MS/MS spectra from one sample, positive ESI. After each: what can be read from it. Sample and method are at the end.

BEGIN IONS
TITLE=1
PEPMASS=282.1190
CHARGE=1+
86.0993 5
88.0400 4 C3H6NO2+
91.0579 5
104.0509 9
105.0558 7
108.0606 5
111.0449 4 C6H7O2+
112.0444 4
114.0931 5
123.0686 5
132.1025 11
133.0383 13 C5H3N5+•
133.0623 9
150.0776 100 C6H8N5+
150.1125 5
151.0788 20
152.0802 4
160.0900 6
201.0725 5
216.1160 4
222.0509 4 C9H8N3O4+ loss of C2H8N2
282.1208 5 C11H16N5O4+ (precursor)
END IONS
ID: The ion is C11H16N5O4+. Likely class: Purine nucleosides. (p = 0.96). It comes off at 0.5 min.

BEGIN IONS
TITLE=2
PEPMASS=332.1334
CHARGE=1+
85.0287 3
96.0820 3
106.0648 5 C7H8N+
108.0811 66 C7H10N+
109.0322 2
109.0845 4
123.0448 3
123.0677 7
124.0760 20 C7H10NO+
134.0588 14
136.0753 14 C8H10NO+
137.0814 2
148.0746 2
152.0704 100 C8H10NO2+
153.0739 8
154.0859 3
170.0802 4 C8H12NO3+
182.0774 3
314.1212 29 C14H20NO7+ loss of H2O
315.1249 3
316.1284 2
332.1329 14 C14H22NO8+ (precursor)
END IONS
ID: The ion is C14H22NO8+. Likely class: Pyridines and derivatives. (p = 1.00). It comes off at 0.6 min.

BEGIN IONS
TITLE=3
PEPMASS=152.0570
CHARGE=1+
80.0261 7
93.0099 6
107.0354 12 C4H3N4+ loss of CH3NO
109.0505 4
110.0360 26 C4H4N3O+ loss of CH2N2
111.0437 3
112.0400 4
128.0461 2
134.0445 4
135.0295 100 C5H3N4O+ loss of NH3
135.0650 3
136.0323 13
152.0544 15
END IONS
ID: The ion is C5H6N5O+. Likely class: Imidazopyrimidines. (p = 1.00). It comes off at 1.2 min.

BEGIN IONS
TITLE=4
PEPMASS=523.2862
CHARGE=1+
127.0848 16
129.1014 21
130.0602 7 C4H8N3O2+
130.0864 22 C6H12NO2+
136.0746 31
141.1030 18 C7H13N2O+
147.1137 46 C6H15N2O2+
169.0972 35 C8H13N2O2+
170.1021 7
186.1232 100 C8H16N3O2+
186.1818 8
187.1268 10
214.1164 44 C7H14N6O2+•
215.1199 11
235.1436 11 C13H19N2O2+
292.1693 9
310.1743 76
311.1805 16
401.2195 7 C21H29N4O4+
419.2289 14 C21H31N4O5+
506.2621 10 C24H36N5O7+ loss of NH3
523.2856 56 C24H39N6O7+ (precursor)
END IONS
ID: C24H39N6O7+; most likely C24H38N6O7 as [M+H]+. No structure assigned. Likely class: Polypeptides. (p = 0.94). It comes off at 1.6 min.
Ranked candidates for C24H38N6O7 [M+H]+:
CC(C)C(NC(=O)C(N)CC(N)=O)C(=O)NC(Cc1ccc(O)cc1)C(=O)NC(CCCCN)C(=O)O (in silico) (0.19)
none of these (0.81)

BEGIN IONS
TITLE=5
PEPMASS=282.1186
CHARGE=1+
96.9367 5
114.9464 6
119.0362 12 C5H3N4+
120.0817 11
127.0394 5 C6H7O3+
136.0614 100 C5H6N5+
136.1078 5
137.0170 5
137.0643 8
145.0110 6
146.9400 5
148.0484 7
152.0568 22 C5H6N5O+
170.9713 6
175.1230 5
182.0701 6
184.9631 7
191.1852 7
193.0977 5 C10H13N2O2+ loss of CH3N3O2
194.1965 7
208.8835 6
271.0077 5
END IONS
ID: The ion is C11H16N5O4+. (p = 0.97). It comes off at 1.8 min.

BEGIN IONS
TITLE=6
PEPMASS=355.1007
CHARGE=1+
84.0837 7
94.0418 6
97.0366 6
102.1195 5
108.0565 5
110.0985 6
111.0728 7
117.0335 9 C8H5O+
129.0531 5
130.0521 9
135.0458 27
136.0608 7
139.0353 5
144.1034 6
145.0265 12
145.0993 5
163.0384 100 C9H7O3+
164.0450 11
164.1202 4
177.0378 13
181.1055 5
208.0051 5
END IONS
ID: The ion is C16H19O9+. Likely class: Cinnamic acids and derivatives. (p = 0.96). It comes off at 2.0 min.
Ranked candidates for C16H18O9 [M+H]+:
Chlorogenic Acid, O=C(C=Cc1ccc(O)c(O)c1)OC1CC(O)(C(=O)O)CC(O)C1O (0.11)
O=COC1(O)CC(O)C(O)C(OC(=O)C=Cc2ccc(O)c(O)c2)C1 (0.04)
none of these (0.85)

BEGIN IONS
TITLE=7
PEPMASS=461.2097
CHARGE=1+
112.0519 14
113.0346 2
147.1132 2
151.0388 4 C8H7O3+
153.0539 3
162.0674 6
176.9985 3
194.0746 2
201.1252 2
224.0893 3
226.0966 2
242.0993 100 C9H17NNaO5+
243.1016 11
244.1021 3
288.0398 5
306.0431 2
386.0127 3
END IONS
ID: The ion is C18H34N2NaO10+. (p = 0.97). It comes off at 2.2 min.

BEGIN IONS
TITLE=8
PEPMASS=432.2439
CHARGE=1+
84.0466 28
86.0976 14
101.0719 15 C4H9N2O+
110.0568 19
116.0734 13
130.1044 12
154.0980 95 C7H12N3O+
155.0816 100 C7H11N2O2+
157.1335 26 C8H17N2O+
172.1075 71 C7H14N3O2+
182.0903 97
183.0770 21 C8H11N2O3+
188.0699 33 C11H10NO2+
200.0998 36
215.1396 12 C10H19N2O3+
227.0791 16
231.1672 30
233.1478 14
295.1744 16
296.1593 27 C14H22N3O4+
313.1885 13
414.2317 20
END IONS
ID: C18H34N5O7+; most likely C18H33N5O7 as [M+H]+. No structure assigned. (p = 0.94). It comes off at 2.4 min.
Ranked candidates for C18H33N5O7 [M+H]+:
CC(C)CC(NC(=O)C(C)NC(=O)C(N)CCC(N)=O)C(=O)NC(C(=O)O)C(C)O (in silico) (0.12)
CCC(C)C(NC(=O)C(C)NC(=O)C(N)CCC(N)=O)C(=O)NC(C(=O)O)C(C)O (in silico) (0.04)
none of these (0.84)

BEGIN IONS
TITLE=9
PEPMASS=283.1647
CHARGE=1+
77.0378 3
84.0840 4
96.9562 4
103.0801 3
104.0676 4
110.0768 3
114.0961 3
120.0809 6
129.1034 5
138.0314 17 C7H6O3+•
152.8355 3
153.0540 100 C8H9O3+
154.0592 10
155.0649 4
167.0722 5
170.9448 3
180.0766 3
220.0964 3
236.0021 3
252.1372 3
266.1371 15 C14H20NO4+ loss of NH3
283.1635 4 C14H23N2O4+ (precursor)
END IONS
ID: C14H23N2O4+; most likely C14H22N2O4 as [M+H]+. No structure assigned. Likely class: Phenols. (p = 0.90). It comes off at 3.4 min.
Ranked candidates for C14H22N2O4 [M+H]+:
COc1c(O)ccc(CCC(=O)NCCCCN)c1O (in silico) (0.14)
none of these (0.86)

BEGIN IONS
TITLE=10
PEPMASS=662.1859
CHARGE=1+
112.0528 5
116.0216 7
130.0500 11 C5H8NO3+
142.0314 9 C6H8NOS+
144.0120 8 C5H6NO2S+
145.0280 5 C9H5O2+
162.0221 52 C5H8NO3S+
163.0383 64 C9H7O3+
164.0432 6
179.0487 100
180.0501 7
181.0448 9 C4H9N2O6+
205.0636 4
233.0582 48
234.0593 4
245.0588 11
290.0789 7
291.0605 10
308.0901 95
309.0949 15
310.0931 6
662.1846 6 C26H36N3O15S+ (precursor)
END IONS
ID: The ion is C26H36N3O15S+. Likely class: Carboxylic acids and derivatives. (p = 0.92). It comes off at 3.6 min.

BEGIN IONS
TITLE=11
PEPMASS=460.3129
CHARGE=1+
84.0820 20
86.0981 11
101.1079 8 C5H13N2+
129.1021 100
130.1057 11
136.0612 14
152.1425 6 C10H18N+
197.1646 45 C11H21N2O+
198.1667 6
199.1796 19 C11H23N2O+
214.1899 12 C11H24N3O+
219.1323 15
224.1752 18 C12H22N3O+
225.1577 8
227.1747 8 C12H23N2O2+
242.1860 14 C12H24N3O2+
320.2329 5 C18H30N3O2+
327.2744 9 C17H35N4O2+
337.2601 13
355.2711 17 C18H35N4O3+
356.2720 6
460.3102 36 C21H42N5O6+ (precursor)
END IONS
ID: C21H42N5O6+; most likely C21H41N5O6 as [M+H]+. No structure assigned. Likely class: Polypeptides. (p = 0.98). It comes off at 3.7 min.

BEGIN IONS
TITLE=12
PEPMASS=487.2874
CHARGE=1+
86.0972 6 C5H12N+
101.0713 6 C4H9N2O+
129.0669 8 C5H9N2O2+
130.0502 22 C5H8NO3+
138.0921 23 C8H12NO+
147.0761 47 C5H11N2O3+
155.1171 15 C8H15N2O+
182.1284 54 C9H16N3O+
183.1134 59 C9H15N2O2+
184.1169 9
185.1654 12 C10H21N2O+
200.1394 100 C9H18N3O2+
201.1416 15
210.1232 31 C10H16N3O2+
213.1572 7
228.1327 27
243.1335 7
257.1604 6 C11H21N4O3+
260.1594 32 C11H22N3O4+
323.2062 9
341.2168 9 C16H29N4O4+
469.2750 9 C21H37N6O6+ loss of H2O
END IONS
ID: C21H39N6O7+; most likely C21H38N6O7 as [M+H]+. No structure assigned. Likely class: Polypeptides. (p = 0.97). It comes off at 3.8 min.
Ranked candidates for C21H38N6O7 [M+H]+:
CC(C)CC(NC(=O)C(NC(=O)C(N)CCC(N)=O)C(C)C)C(=O)NC(CCC(N)=O)C(=O)O (in silico) (0.11)
CCC(C)C(NC(=O)C(NC(=O)C(N)CCC(N)=O)C(C)C)C(=O)NC(CCC(N)=O)C(=O)O (in silico) (0.04)
none of these (0.85)

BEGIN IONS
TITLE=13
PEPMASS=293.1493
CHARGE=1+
84.0838 12
87.0799 4 C5H11O+
87.0985 4
91.0559 5
93.0457 4 C5H5N2+
93.0687 4
110.0705 7
115.0878 4
119.0494 28 C8H7O+
120.0817 16
123.0468 6
129.1008 13
136.0733 5
139.0381 6 C7H7O3+
142.0833 4
147.0444 100 C9H7O2+
148.0453 14
156.0727 5
163.0432 6
175.1174 7
195.0869 4
197.1123 6
END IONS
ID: C15H21N2O4+; most likely C15H20N2O4 as [M+H]+. No structure assigned. (p = 0.95). It comes off at 4.1 min.
Ranked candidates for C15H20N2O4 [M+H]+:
NCCCCC(NC(=O)C=Cc1ccc(O)cc1)C(=O)O (in silico) (0.11)
NC(CCCCNC(=O)C=Cc1ccc(O)cc1)C(=O)O (in silico) (0.03)
none of these (0.86)

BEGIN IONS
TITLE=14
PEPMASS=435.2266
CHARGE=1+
84.0814 5 C5H10N+
86.0981 28
104.0539 14 C4H10NS+
110.0710 6 C5H8N3+
120.0680 5
127.0870 94 C6H11N2O+
128.0881 7
129.1032 10
155.0806 8 C7H11N2O2+
172.1138 13
175.0893 100 C7H15N2OS+
176.0919 16
177.0557 5 C10H9O3+
183.1092 5 C4H15N4O4+
203.0840 39 C8H15N2O2S+
204.0869 8
215.1368 7
217.1351 28
233.1500 22 C10H21N2O4+
245.1303 6 C11H21N2O2S+
289.2047 5 C13H29N4OS+
295.0567 10
END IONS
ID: C18H35N4O6S+; most likely C18H34N4O6S as [M+H]+. No structure assigned. Likely class: Polypeptides. (p = 0.94). It comes off at 4.1 min.
Ranked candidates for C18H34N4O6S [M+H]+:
CSCCC(NC(=O)C(C)N)C(=O)NC(CC(C)C)C(=O)NC(C(=O)O)C(C)O (in silico) (0.09)
CCC(C)C(NC(=O)C(CCSC)NC(=O)C(C)N)C(=O)NC(C(=O)O)C(C)O (in silico) (0.04)
none of these (0.87)

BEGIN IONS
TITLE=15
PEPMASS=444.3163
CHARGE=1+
84.0830 13
86.0967 9 C5H12N+
129.1018 100
130.1024 11
162.0568 8
163.0378 27 C7H5N3O2+•
175.1137 6
183.1108 8
197.1625 12
200.1368 27
201.1348 7 C8H17N4O2+
224.1749 9 C12H22N3O+
241.1530 6
245.1860 10 C12H25N2O3+
270.1774 20 C8H24N5O5+
295.0642 11
295.2144 14
311.0909 6
313.2227 22 C15H29N4O3+
373.2769 8
435.2697 7
444.3125 6
END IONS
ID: C21H42N5O5+; most likely C21H41N5O5 as [M+H]+. No structure assigned. Likely class: Polypeptides. (p = 0.95). It comes off at 4.2 min.

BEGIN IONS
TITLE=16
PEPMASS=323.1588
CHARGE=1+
84.0809 3
89.0391 5 C7H5+
95.0643 3
96.0809 2
110.0690 3
113.1116 2
116.0701 2
117.0340 24 C8H5O+
118.0353 3
129.1019 3
130.0863 2
136.0768 2
145.0276 85 C9H5O2+
146.0303 6
147.0470 4
149.0593 12 C9H9O2+
162.0306 3
175.1201 4
177.0539 100 C10H9O3+
178.0576 12
179.0586 2
270.1795 2
END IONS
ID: C16H23N2O5+; most likely C16H22N2O5 as [M+H]+. No structure assigned. Likely class: Cinnamic acids and derivatives. (p = 0.96). It comes off at 4.2 min.
Ranked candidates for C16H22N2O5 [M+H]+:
Feruloyl lysine, COc1cc(C=CC(=O)NCCCCC(N)C(=O)O)ccc1O (in silico) (0.12)
COc1cc(C=CC(=O)NC(CCCCN)C(=O)O)ccc1O (in silico) (0.03)
none of these (0.85)

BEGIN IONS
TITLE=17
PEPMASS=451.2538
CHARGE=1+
84.0837 3
102.0564 4
103.0538 3
110.0732 4
120.0814 100
121.0847 13
129.1018 5
130.0486 3
139.0386 6 C7H7O3+
149.0567 5 C4H9N2O4+
159.0770 3
171.1486 9 C9H19N2O+
177.1258 4
183.1116 4 C9H15N2O2+
199.1432 4
205.1181 13 C8H17N2O4+
219.1484 81 C13H19N2O+
220.1516 13
247.1444 33 C14H19N2O2+
248.1463 6
275.0923 4 C15H15O5+
304.1833 4
END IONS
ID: C22H35N4O6+; most likely C22H34N4O6 as [M+H]+. No structure assigned. Likely class: Polypeptides. (p = 0.96). It comes off at 4.5 min.
Ranked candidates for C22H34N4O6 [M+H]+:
CC(C)C(NC(=O)C(N)Cc1ccccc1)C(=O)NC(C(=O)NC(CO)C(=O)O)C(C)C (in silico) (0.14)
none of these (0.86)

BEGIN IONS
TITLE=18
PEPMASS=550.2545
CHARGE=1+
86.0969 13 C5H12N+
104.0569 12
110.0736 9
120.0804 9
129.1027 19
130.0629 8
136.0737 9
141.0675 14
150.0575 22 C5H12NO2S+
159.0764 12 C6H11N2O3+
169.1337 9 C9H17N2O+
187.0699 18 C5H9N5O3+•
187.1436 100 C9H19N2O2+
188.1498 13
200.1397 10 C9H18N3O2+
215.1375 17
254.1480 10
261.0913 14
272.1617 12
283.0570 11
373.2107 9
401.1936 7
END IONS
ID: C22H40N5O9S+; most likely C22H39N5O9S as [M+H]+. No structure assigned. (p = 0.95). It comes off at 4.5 min.

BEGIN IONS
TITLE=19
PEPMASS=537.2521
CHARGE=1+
86.0973 7 C5H12N+
102.0552 7 C4H8NO2+
110.0717 6 C5H8N3+
120.0803 39
127.0502 5 C5H7N2O2+
129.1022 17
130.0488 4
136.0759 7 C8H10NO+
148.0593 14
159.1082 4
186.0900 11
204.0995 8
231.1111 35
232.1115 5
233.1608 10 C9H21N4O3+
249.1216 100 C13H17N2O3+
250.1243 16
259.1037 14
261.1432 37 C11H21N2O5+
262.1453 5
277.1159 36
278.1179 5
END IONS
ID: C25H37N4O9+; most likely C25H36N4O9 as [M+H]+. No structure assigned. Likely class: Polypeptides. (p = 0.99). It comes off at 4.7 min.

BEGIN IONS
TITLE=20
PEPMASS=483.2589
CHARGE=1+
86.1021 7
110.0590 6
111.0888 6
120.0810 92
121.0823 17
136.0737 7
151.0928 6
155.0831 9
160.0950 8
166.0847 14
191.1173 100 C11H15N2O+
192.1185 11
219.1122 69 C12H15N2O2+
219.1476 14 C13H19N2O+
220.1149 11
229.1332 6 C14H17N2O+
247.1437 8 C14H19N2O2+
265.1511 16 C9H21N4O5+
266.1507 7 C13H20N3O3+
269.1016 12 C14H13N4O2+
318.1702 6 C18H24NO4+
328.1919 7 C20H26NO3+
END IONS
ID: C26H35N4O5+; most likely C26H34N4O5 as [M+H]+. No structure assigned. (p = 0.93). It comes off at 5.5 min.
Ranked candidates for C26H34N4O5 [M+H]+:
CC(N)C(=O)NC(Cc1ccccc1)C(=O)NC(C(=O)NC(Cc1ccccc1)C(=O)O)C(C)C (in silico) (0.12)
CC(NC(=O)C(N)Cc1ccccc1)C(=O)NC(C(=O)NC(Cc1ccccc1)C(=O)O)C(C)C (in silico) (0.06)
none of these (0.82)

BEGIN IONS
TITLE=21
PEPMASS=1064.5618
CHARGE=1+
129.0532 4
145.0471 4
147.0647 13 C6H11O4+
239.0875 4
253.1913 11
271.2037 8 C19H27O+
309.1159 5 C12H21O9+
381.3136 6 C27H41O+
397.3076 5 C27H41O2+
399.3210 5
413.3042 16 C27H41O3+
414.3057 6
415.3176 9 C27H43O3+
575.3538 5
722.4130 5
867.4708 100 C45H71O16+
868.4743 46
869.4791 18
870.4822 5
883.4738 4
885.4862 4
1047.5405 5 C51H83O22+ loss of NH3
END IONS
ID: The ion is C51H86NO22+. Likely class: Steroids and steroid derivatives. (p = 0.99). It comes off at 5.8 min.

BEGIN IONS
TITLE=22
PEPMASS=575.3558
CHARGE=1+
97.0312 9
109.0674 12
121.0997 10
127.0380 9 C6H7O3+
147.1165 15 C11H15+
149.0981 12
151.1129 9
157.1011 14 C12H13+
159.1172 9 C12H15+
167.1068 12 C10H15O2+
171.1155 9
175.1148 10
185.1326 9 C14H17+
211.1478 12 C16H19+
213.1634 46 C16H21+
214.1654 11
253.1932 69
271.2038 100 C19H27O+
272.2093 17
397.3053 9
415.3204 24 C27H43O3+
575.3552 55 C33H51O8+ (precursor)
END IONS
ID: The ion is C33H51O8+. (p = 0.93). It comes off at 5.8 min.

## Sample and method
Organism or sample type: Solanum tuberosum
MS platform: maXis Impact
Treatment: Microwaved
Method: C18 reversed-phase, positive polarity, maXis Impact
Flesh color: Red
Strain: All Red
Material: potato tuber
Dataset: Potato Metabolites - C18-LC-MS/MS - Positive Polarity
Keywords: Potato metabolites
MassIVE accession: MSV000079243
